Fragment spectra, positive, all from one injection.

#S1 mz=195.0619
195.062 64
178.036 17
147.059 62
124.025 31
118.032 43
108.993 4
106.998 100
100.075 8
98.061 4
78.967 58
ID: Ion formula C6H15N2OS2+; adduct and structure open. (p = 0.99). Observed at 4.3 min.
Peak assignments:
195.062 C6H15N2OS2+ (precursor)
178.036 C6H12NOS2+ (NH3 lost)
147.059 C5H11N2OS+ (CH4S lost)
124.025 C3H10NS2+ (C3H5NO lost)
118.032 C4H8NOS+ (C2H7NS lost)
106.998 C3H7S2+ (C3H8N2O lost)
100.075 C5H10NO+ (CH5NS2 lost)
98.061 C5H8NO+ (CH7NS2 lost)
78.967 CH3S2+

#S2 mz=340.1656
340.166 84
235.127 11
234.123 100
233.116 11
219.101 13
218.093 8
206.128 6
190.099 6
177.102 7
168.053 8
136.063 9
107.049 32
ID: Ion C19H22N3O3+, likely [M+H]+ of C19H21N3O3; structure open. (p = 0.82). Observed at 5.4 min.
Peak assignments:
340.166 C19H22N3O3+ (precursor)
234.123 C12H16N3O2+
233.116 C14H17O3+
219.101 C13H15O3+
206.128 C11H16N3O+
177.102 C10H13N2O+
107.049 C7H7O+

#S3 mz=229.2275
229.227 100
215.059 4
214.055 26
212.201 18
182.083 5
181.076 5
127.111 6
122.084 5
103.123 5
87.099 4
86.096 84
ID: Ion C13H29N2O+, likely [M+H]+ of C13H28N2O; structure open. (p = 0.99). Observed at 5.5 min.
Peak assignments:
229.227 C13H29N2O+ (precursor)
212.201 C13H26NO+ (NH3 lost)
127.111 C8H15O+
103.123 C5H15N2+
86.096 C5H12N+
Possible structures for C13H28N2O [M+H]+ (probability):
16% N-(5-aminopentyl)octanamide, CCCCCCCC(=O)NCCCCCN (in silico)
84% other

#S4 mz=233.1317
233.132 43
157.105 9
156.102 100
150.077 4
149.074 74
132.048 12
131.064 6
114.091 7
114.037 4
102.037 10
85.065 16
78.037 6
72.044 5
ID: Ion C10H21N2O2S+, likely [M+H]+ of C10H20N2O2S; structure open. (p = 0.95). Observed at 6.0 min.
Peak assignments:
233.132 C10H21N2O2S+ (precursor)
156.102 C8H14NO2+ (C2H7NS lost)
149.074 C5H13N2OS+ (C5H8O lost)
132.048 C5H10NOS+
131.064 C5H11N2S+
114.091 C6H12NO+
114.037 C5H8NS+
102.037 C4H8NS+
85.065 C5H9O+
78.037 C2H8NS+
72.044 C3H6NO+
Possible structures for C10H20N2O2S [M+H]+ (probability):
15% CCC(C)C(=O)NCCC(=O)NCCS (in silico)
85% other

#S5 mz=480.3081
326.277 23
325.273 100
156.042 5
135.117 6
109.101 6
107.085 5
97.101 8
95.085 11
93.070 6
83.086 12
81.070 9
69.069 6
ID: Ion formula C23H47NO7P+; adduct and structure open. (p = 1.00). Observed at 10.8 min.
Peak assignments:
325.273 C20H37O3+
156.042 C3H11NO4P+
135.117 C10H15+
109.101 C8H13+
107.085 C8H11+
97.101 C7H13+
95.085 C7H11+
93.070 C7H9+
83.086 C6H11+
81.070 C6H9+
69.069 C5H9+

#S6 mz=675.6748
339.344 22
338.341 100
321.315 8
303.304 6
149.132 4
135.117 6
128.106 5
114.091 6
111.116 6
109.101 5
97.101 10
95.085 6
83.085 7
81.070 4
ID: Ion formula C44H87N2O2+; adduct and structure open. Class: Fatty Acyls. (p = 0.99). Observed at 17.4 min.
Peak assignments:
338.341 C22H44NO+
321.315 C22H41O+
303.304 C22H39+
149.132 C11H17+
135.117 C10H15+
128.106 C7H14NO+
114.091 C6H12NO+
111.116 C8H15+
109.101 C8H13+
97.101 C7H13+
95.085 C7H11+
83.085 C6H11+
81.070 C6H9+

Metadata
Source: Burkholderia
MS platform: impact
Medium: LB
Strain: Burkholderia cenocepacia K56-2
Time: 24 h
Extract: ethyl acetate
Project: Burkholderia trimethoprim LB
Tags: Burkholderia, Trimethoprim
